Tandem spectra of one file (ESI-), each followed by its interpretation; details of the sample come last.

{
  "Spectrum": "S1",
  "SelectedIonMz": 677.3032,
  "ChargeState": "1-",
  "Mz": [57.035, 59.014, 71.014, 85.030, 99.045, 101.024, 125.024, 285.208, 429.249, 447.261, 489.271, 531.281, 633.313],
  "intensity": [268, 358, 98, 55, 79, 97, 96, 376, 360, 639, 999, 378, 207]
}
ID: Composition C31H49O16-; not identified further. CE 27.5.
Fragment ions: 57.035 C3H5O-; 59.014 C2H3O2-; 71.014 C3H3O2-; 85.030 C4H5O2-; 99.045 C5H7O2-; 101.024 C4H5O3-; 125.024 C6H5O3-; 285.208 C16H29O4-; 429.249 C22H37O8-; 447.261 C22H39O9-; 489.271 C24H41O10-; 531.281 C26H43O11-; 633.313 C30H49O14- (CO2 lost)

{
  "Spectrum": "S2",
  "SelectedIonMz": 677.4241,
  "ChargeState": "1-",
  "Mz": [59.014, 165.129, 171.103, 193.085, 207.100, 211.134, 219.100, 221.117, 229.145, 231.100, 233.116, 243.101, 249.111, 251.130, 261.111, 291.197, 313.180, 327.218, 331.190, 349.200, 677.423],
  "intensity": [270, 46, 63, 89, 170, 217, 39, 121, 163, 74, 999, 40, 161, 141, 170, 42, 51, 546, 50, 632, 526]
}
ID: FA 18:2;O3, C18H32O5, [2M+Na-2H]- (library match). CE 27.5.
Fragment ions: 165.129 C11H17O-; 171.103 C9H15O3-; 193.085 C9H14NaO3-; 207.100 C10H16NaO3-; 211.134 C12H19O3-; 219.100 C11H16NaO3-; 221.117 C11H18NaO3-; 229.145 C12H21O4-; 233.116 C12H18NaO3-; 243.101 C13H16NaO3-; 249.111 C12H18NaO4-; 251.130 C14H19O4-; 261.111 C13H18NaO4-; 291.197 C18H27O3-; 313.180 C18H26NaO3-; 327.218 C18H31O5-; 331.190 C18H28NaO4-; 349.200 C18H30NaO5-; 677.423 C36H62NaO10- (precursor)

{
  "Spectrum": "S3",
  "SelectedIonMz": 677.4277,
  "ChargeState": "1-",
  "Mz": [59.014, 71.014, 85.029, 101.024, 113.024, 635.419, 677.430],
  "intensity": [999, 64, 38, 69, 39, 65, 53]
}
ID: C38H61O10-; most likely C38H62O10 as [M-H]-. No structure assigned. Likely class: Prenol lipids. CE 27.5.
Fragment ions: 59.014 C2H3O2-; 71.014 C3H3O2-; 101.024 C4H5O3-; 635.419 C36H59O9- (C2H2O lost); 677.430 C38H61O10- (precursor)

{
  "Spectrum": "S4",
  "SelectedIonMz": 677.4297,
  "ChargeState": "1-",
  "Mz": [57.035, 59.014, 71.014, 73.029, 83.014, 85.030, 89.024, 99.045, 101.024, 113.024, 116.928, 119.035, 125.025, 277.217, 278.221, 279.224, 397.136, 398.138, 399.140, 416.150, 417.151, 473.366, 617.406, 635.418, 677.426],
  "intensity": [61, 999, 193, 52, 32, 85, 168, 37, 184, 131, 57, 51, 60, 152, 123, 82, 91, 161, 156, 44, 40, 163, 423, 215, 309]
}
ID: Composition C38H61O10-; not identified further. CE 27.5.
Fragment ions: 57.035 C3H5O-; 59.014 C2H3O2-; 71.014 C3H3O2-; 73.029 C3H5O2-; 85.030 C4H5O2-; 89.024 C3H5O3-; 101.024 C4H5O3-; 113.024 C5H5O3-; 119.035 C4H7O4-; 125.025 C6H5O3-; 277.217 C18H29O2-; 473.366 C30H49O4-; 617.406 C36H57O8- (C2H4O2 lost); 635.418 C36H59O9- (C2H2O lost); 677.426 C38H61O10- (precursor)

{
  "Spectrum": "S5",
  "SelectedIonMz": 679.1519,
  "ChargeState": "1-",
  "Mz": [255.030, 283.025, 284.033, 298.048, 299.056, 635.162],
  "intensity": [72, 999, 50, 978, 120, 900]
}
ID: C30H31O18-; most likely C30H32O18 as [M-H]-. No structure assigned. CE 27.5.
Structure candidates for C30H32O18 [M-H]-, most likely first: COc1cc(O)c2c(=O)c(OC3OC(COC(=O)CC(=O)O)C(O)C(O)C3OC3OCC(O)(CO)C3O)c(-c3ccc(O)cc3)oc2c1 (in silico), p=0.21; other, p=0.79
Fragment ions: 298.048 C16H10O6-•; 299.056 C16H11O6-; 635.162 C29H31O16- (CO2 lost)

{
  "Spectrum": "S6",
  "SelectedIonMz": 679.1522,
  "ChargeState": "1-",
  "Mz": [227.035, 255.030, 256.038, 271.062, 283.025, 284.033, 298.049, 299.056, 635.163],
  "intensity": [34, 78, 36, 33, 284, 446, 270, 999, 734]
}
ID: C30H31O18-; most likely C30H32O18 as [M-H]-. No structure assigned. CE 27.5.
Fragment ions: 284.033 C15H8O6-•; 298.049 C16H10O6-•; 299.056 C16H11O6-; 635.163 C29H31O16- (CO2 lost)

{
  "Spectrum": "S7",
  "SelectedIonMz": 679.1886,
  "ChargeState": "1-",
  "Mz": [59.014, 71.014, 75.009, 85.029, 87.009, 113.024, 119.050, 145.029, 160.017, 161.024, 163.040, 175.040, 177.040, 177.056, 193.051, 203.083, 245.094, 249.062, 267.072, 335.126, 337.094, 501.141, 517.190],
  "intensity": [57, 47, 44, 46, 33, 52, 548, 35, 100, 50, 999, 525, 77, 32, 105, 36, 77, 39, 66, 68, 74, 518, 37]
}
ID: C31H35O17-; most likely C31H36O17 as [M-H]-. No structure assigned. CE 27.5.
Fragment ions: 59.014 C2H3O2-; 71.014 C3H3O2-; 75.009 C2H3O3-; 85.029 C4H5O2-; 113.024 C5H5O3-; 119.050 C8H7O-; 161.024 C9H5O3-; 163.040 C9H7O3-; 175.040 C10H7O3-; 177.040 C6H9O6-; 193.051 C10H9O4-; 267.072 C9H15O9-; 337.094 C16H17O8-; 501.141 C25H25O11-

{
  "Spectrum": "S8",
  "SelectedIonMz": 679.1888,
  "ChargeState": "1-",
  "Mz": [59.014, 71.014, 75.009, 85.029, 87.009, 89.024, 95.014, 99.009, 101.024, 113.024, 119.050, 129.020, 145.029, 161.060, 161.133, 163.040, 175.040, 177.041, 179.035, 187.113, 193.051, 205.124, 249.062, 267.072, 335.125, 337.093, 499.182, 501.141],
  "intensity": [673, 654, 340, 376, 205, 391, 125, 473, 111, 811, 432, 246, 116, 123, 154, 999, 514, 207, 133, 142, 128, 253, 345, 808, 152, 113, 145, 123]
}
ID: C31H35O17-; most likely C31H36O17 as [M-H]-. No structure assigned. CE 27.5.
Fragment ions: 59.014 C2H3O2-; 71.014 C3H3O2-; 75.009 C2H3O3-; 85.029 C4H5O2-; 87.009 C3H3O3-; 89.024 C3H5O3-; 95.014 C5H3O2-; 99.009 C4H3O3-; 101.024 C4H5O3-; 113.024 C5H5O3-; 119.050 C8H7O-; 129.020 C5H5O4-; 145.029 C9H5O2-; 161.060 C10H9O2-; 161.133 C12H17-; 163.040 C9H7O3-; 175.040 C10H7O3-; 177.041 C6H9O6-; 179.035 C9H7O4-; 187.113 C13H15O-; 193.051 C10H9O4-; 205.124 C13H17O2-; 249.062 C9H13O8-; 267.072 C9H15O9-; 337.093 C16H17O8-; 499.182 C23H31O12-; 501.141 C25H25O11-

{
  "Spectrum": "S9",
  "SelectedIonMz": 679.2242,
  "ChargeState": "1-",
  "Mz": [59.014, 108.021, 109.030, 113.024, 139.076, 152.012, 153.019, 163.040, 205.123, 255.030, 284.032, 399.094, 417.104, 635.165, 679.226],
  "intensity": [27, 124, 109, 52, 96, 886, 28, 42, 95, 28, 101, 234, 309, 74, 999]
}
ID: Composition C32H39O16-; not identified further. CE 27.5.
Fragment ions: 108.021 C6H4O2-•; 109.030 C6H5O2-; 113.024 C5H5O3-; 139.076 C8H11O2-; 152.012 C7H4O4-•; 163.040 C9H7O3-; 205.123 C13H17O2-; 284.032 C15H8O6-•; 399.094 C17H19O11-; 417.104 C17H21O12-; 635.165 C29H31O16- (C3H8 lost); 679.226 C32H39O16- (precursor)

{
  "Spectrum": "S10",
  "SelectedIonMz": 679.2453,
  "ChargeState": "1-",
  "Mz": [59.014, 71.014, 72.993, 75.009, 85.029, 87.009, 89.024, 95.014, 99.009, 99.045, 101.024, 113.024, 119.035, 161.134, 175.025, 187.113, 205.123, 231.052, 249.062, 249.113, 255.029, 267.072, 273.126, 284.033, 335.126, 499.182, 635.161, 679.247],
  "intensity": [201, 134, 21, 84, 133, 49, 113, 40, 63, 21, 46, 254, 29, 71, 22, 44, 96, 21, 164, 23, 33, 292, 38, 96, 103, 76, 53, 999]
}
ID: Composition C29H43O18-; not identified further. CE 27.5.
Fragment ions: 59.014 C2H3O2-; 71.014 C3H3O2-; 72.993 C2HO3-; 75.009 C2H3O3-; 85.029 C4H5O2-; 87.009 C3H3O3-; 89.024 C3H5O3-; 95.014 C5H3O2-; 99.009 C4H3O3-; 99.045 C5H7O2-; 101.024 C4H5O3-; 113.024 C5H5O3-; 119.035 C4H7O4-; 161.134 C12H17-; 175.025 C6H7O6-; 187.113 C13H15O-; 205.123 C13H17O2-; 231.052 C9H11O7-; 249.062 C9H13O8-; 267.072 C9H15O9-; 284.033 C15H8O6-•; 499.182 C23H31O12-; 679.247 C29H43O18- (precursor)

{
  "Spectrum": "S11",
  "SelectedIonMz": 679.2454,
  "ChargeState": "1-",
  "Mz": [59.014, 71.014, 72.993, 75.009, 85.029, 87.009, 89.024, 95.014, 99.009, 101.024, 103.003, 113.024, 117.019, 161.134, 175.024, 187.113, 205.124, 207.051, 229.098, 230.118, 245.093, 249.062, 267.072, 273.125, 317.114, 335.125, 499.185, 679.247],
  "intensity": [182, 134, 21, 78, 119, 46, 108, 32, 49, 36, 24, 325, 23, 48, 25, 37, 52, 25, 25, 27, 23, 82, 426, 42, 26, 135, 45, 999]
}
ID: C29H43O18-; most likely C29H44O18 as [M-H]-. No structure assigned. CE 27.5.
Fragment ions: 59.014 C2H3O2-; 71.014 C3H3O2-; 72.993 C2HO3-; 75.009 C2H3O3-; 85.029 C4H5O2-; 87.009 C3H3O3-; 89.024 C3H5O3-; 95.014 C5H3O2-; 99.009 C4H3O3-; 101.024 C4H5O3-; 103.003 C3H3O4-; 113.024 C5H5O3-; 117.019 C4H5O4-; 161.134 C12H17-; 175.024 C6H7O6-; 187.113 C13H15O-; 205.124 C13H17O2-; 207.051 C7H11O7-; 249.062 C9H13O8-; 267.072 C9H15O9-; 499.185 C23H31O12-; 679.247 C29H43O18- (precursor)

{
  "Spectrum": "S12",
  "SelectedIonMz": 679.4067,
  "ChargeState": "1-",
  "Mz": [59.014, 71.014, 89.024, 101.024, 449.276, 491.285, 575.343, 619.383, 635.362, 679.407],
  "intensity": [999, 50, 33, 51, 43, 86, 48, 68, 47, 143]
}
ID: Composition C37H59O11-; not identified further. CE 27.5.
Fragment ions: 59.014 C2H3O2-; 71.014 C3H3O2-; 101.024 C4H5O3-; 449.276 C22H41O9-; 491.285 C24H43O10-; 575.343 C29H51O11-; 679.407 C37H59O11- (precursor)

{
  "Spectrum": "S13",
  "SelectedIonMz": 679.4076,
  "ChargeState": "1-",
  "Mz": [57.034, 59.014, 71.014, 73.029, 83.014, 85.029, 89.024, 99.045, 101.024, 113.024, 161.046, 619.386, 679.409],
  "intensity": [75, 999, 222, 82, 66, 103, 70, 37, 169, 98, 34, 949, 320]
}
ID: Composition C37H59O11-; not identified further. CE 27.5.
Fragment ions: 57.034 C3H5O-; 59.014 C2H3O2-; 71.014 C3H3O2-; 73.029 C3H5O2-; 83.014 C4H3O2-; 85.029 C4H5O2-; 89.024 C3H5O3-; 101.024 C4H5O3-; 113.024 C5H5O3-; 619.386 C35H55O9- (C2H4O2 lost); 679.409 C37H59O11- (precursor)

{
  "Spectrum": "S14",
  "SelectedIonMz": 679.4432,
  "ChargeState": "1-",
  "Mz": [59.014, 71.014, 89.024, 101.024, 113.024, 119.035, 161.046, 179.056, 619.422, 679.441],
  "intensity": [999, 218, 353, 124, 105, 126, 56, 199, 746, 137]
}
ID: Ion formula probably C38H63O10-. CE 27.5.
Fragment ions: 59.014 C2H3O2-; 71.014 C3H3O2-; 89.024 C3H5O3-; 101.024 C4H5O3-; 113.024 C5H5O3-; 119.035 C4H7O4-; 161.046 C6H9O5-; 179.056 C6H11O6-; 619.422 C36H59O8- (C2H4O2 lost); 679.441 C38H63O10- (precursor)

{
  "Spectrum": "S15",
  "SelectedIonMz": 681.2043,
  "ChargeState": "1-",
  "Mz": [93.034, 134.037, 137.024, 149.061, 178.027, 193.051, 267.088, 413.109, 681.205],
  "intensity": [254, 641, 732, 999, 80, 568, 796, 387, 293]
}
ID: Ion formula probably C31H37O17-. CE 27.5.
Fragment ions: 93.034 C6H5O-; 134.037 C8H6O2-•; 137.024 C7H5O3-; 149.061 C9H9O2-; 193.051 C10H9O4-; 267.088 C13H15O6-; 413.109 C18H21O11-; 681.205 C31H37O17- (precursor)

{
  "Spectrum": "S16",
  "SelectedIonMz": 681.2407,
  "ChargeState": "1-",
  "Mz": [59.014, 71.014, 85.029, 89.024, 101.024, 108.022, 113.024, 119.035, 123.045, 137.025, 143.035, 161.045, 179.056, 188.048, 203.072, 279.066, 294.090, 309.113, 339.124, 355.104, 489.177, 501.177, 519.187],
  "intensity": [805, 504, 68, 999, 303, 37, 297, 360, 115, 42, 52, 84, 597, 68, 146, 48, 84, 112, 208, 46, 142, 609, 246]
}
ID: Composition C32H41O16-; not identified further. CE 27.5.
Fragment ions: 59.014 C2H3O2-; 71.014 C3H3O2-; 85.029 C4H5O2-; 89.024 C3H5O3-; 101.024 C4H5O3-; 113.024 C5H5O3-; 119.035 C4H7O4-; 123.045 C7H7O2-; 137.025 C7H5O3-; 143.035 C6H7O4-; 161.045 C6H9O5-; 179.056 C6H11O6-; 203.072 C12H11O3-; 279.066 C17H11O4-; 309.113 C19H17O4-; 339.124 C20H19O5-; 355.104 C16H19O9-; 489.177 C25H29O10-; 501.177 C26H29O10-; 519.187 C26H31O11-

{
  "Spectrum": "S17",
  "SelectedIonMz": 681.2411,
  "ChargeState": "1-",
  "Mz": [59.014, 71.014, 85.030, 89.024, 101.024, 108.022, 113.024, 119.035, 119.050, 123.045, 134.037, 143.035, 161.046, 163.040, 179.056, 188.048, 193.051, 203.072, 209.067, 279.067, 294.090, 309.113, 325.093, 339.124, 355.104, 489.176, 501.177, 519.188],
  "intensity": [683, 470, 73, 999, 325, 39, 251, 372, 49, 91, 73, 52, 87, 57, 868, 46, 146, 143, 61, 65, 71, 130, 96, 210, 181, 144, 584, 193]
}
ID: Composition C32H41O16-; not identified further. CE 27.5.
Fragment ions: 59.014 C2H3O2-; 71.014 C3H3O2-; 85.030 C4H5O2-; 89.024 C3H5O3-; 101.024 C4H5O3-; 113.024 C5H5O3-; 119.035 C4H7O4-; 119.050 C8H7O-; 123.045 C7H7O2-; 143.035 C6H7O4-; 161.046 C6H9O5-; 163.040 C9H7O3-; 179.056 C6H11O6-; 193.051 C10H9O4-; 203.072 C12H11O3-; 209.067 C7H13O7-; 279.067 C17H11O4-; 309.113 C19H17O4-; 325.093 C15H17O8-; 339.124 C20H19O5-; 355.104 C16H19O9-; 489.176 C25H29O10-; 501.177 C26H29O10-; 519.188 C26H31O11-

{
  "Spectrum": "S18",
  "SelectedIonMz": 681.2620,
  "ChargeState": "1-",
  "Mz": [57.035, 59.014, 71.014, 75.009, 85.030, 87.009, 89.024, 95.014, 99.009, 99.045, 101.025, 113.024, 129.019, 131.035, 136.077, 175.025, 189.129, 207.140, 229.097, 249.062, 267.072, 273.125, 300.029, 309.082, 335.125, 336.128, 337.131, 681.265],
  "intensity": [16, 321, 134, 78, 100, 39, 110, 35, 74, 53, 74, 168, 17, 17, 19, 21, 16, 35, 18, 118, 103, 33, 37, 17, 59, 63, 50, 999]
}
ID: C29H45O18-; most likely C29H46O18 as [M-H]-. No structure assigned. CE 27.5.
Fragment ions: 57.035 C3H5O-; 59.014 C2H3O2-; 71.014 C3H3O2-; 75.009 C2H3O3-; 85.030 C4H5O2-; 87.009 C3H3O3-; 89.024 C3H5O3-; 95.014 C5H3O2-; 99.009 C4H3O3-; 99.045 C5H7O2-; 101.025 C4H5O3-; 113.024 C5H5O3-; 129.019 C5H5O4-; 131.035 C5H7O4-; 175.025 C6H7O6-; 189.129 C13H17O-; 207.140 C13H19O2-; 249.062 C9H13O8-; 267.072 C9H15O9-; 300.029 C15H8O7-•; 681.265 C29H45O18- (precursor)

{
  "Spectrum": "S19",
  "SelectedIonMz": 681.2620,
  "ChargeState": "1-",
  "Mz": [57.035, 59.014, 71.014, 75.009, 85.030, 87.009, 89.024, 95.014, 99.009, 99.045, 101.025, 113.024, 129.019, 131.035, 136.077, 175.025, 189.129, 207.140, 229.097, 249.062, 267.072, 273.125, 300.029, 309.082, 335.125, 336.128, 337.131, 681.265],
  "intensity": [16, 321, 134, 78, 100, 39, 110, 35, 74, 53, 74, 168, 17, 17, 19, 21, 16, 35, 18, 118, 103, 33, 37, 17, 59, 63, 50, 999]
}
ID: C29H45O18-; most likely C29H46O18 as [M-H]-. No structure assigned. CE 27.5.
Fragment ions: 57.035 C3H5O-; 59.014 C2H3O2-; 71.014 C3H3O2-; 75.009 C2H3O3-; 85.030 C4H5O2-; 87.009 C3H3O3-; 89.024 C3H5O3-; 95.014 C5H3O2-; 99.009 C4H3O3-; 99.045 C5H7O2-; 101.025 C4H5O3-; 113.024 C5H5O3-; 129.019 C5H5O4-; 131.035 C5H7O4-; 175.025 C6H7O6-; 189.129 C13H17O-; 207.140 C13H19O2-; 249.062 C9H13O8-; 267.072 C9H15O9-; 300.029 C15H8O7-•; 681.265 C29H45O18- (precursor)

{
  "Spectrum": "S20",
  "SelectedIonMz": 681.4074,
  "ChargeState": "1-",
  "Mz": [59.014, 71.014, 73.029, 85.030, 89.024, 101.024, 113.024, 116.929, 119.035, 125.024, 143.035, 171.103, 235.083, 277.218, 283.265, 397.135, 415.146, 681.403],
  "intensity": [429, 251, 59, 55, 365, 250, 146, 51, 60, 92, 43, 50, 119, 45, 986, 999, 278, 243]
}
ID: Composition C33H61O14-; not identified further. CE 27.5.
Fragment ions: 59.014 C2H3O2-; 71.014 C3H3O2-; 73.029 C3H5O2-; 85.030 C4H5O2-; 89.024 C3H5O3-; 101.024 C4H5O3-; 113.024 C5H5O3-; 119.035 C4H7O4-; 125.024 C6H5O3-; 143.035 C6H7O4-; 171.103 C9H15O3-; 235.083 C9H15O7-; 277.218 C18H29O2-; 283.265 C18H35O2-; 397.135 C15H25O12-; 415.146 C15H27O13-; 681.403 C33H61O14- (precursor)

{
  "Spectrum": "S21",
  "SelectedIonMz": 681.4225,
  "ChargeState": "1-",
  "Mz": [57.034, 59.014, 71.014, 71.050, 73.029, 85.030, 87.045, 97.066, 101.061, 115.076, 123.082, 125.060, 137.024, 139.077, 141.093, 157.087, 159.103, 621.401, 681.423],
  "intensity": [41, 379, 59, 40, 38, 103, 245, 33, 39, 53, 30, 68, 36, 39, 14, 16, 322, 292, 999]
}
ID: Composition C37H61O11-; not identified further. CE 27.5.
Fragment ions: 57.034 C3H5O-; 59.014 C2H3O2-; 71.014 C3H3O2-; 71.050 C4H7O-; 73.029 C3H5O2-; 85.030 C4H5O2-; 87.045 C4H7O2-; 97.066 C6H9O-; 101.061 C5H9O2-; 115.076 C6H11O2-; 123.082 C8H11O-; 125.060 C7H9O2-; 137.024 C7H5O3-; 139.077 C8H11O2-; 157.087 C8H13O3-; 159.103 C8H15O3-; 621.401 C35H57O9- (C2H4O2 lost); 681.423 C37H61O11- (precursor)

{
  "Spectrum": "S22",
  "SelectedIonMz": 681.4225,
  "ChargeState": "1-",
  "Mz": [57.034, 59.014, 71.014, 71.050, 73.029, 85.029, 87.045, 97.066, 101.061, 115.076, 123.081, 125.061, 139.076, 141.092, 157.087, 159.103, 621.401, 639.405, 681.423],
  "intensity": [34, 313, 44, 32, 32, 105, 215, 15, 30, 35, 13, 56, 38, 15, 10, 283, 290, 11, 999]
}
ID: Composition C37H61O11-; not identified further. CE 27.5.
Fragment ions: 57.034 C3H5O-; 59.014 C2H3O2-; 71.014 C3H3O2-; 71.050 C4H7O-; 73.029 C3H5O2-; 85.029 C4H5O2-; 87.045 C4H7O2-; 97.066 C6H9O-; 101.061 C5H9O2-; 115.076 C6H11O2-; 123.081 C8H11O-; 125.061 C7H9O2-; 139.076 C8H11O2-; 141.092 C8H13O2-; 159.103 C8H15O3-; 621.401 C35H57O9- (C2H4O2 lost); 681.423 C37H61O11- (precursor)

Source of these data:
Source given for the study: Astragalus membranaceus
Instrument: Q Exactive
Title: Reference metabolome of Astragalus membranaceus, several tissues, redundant spectra removed
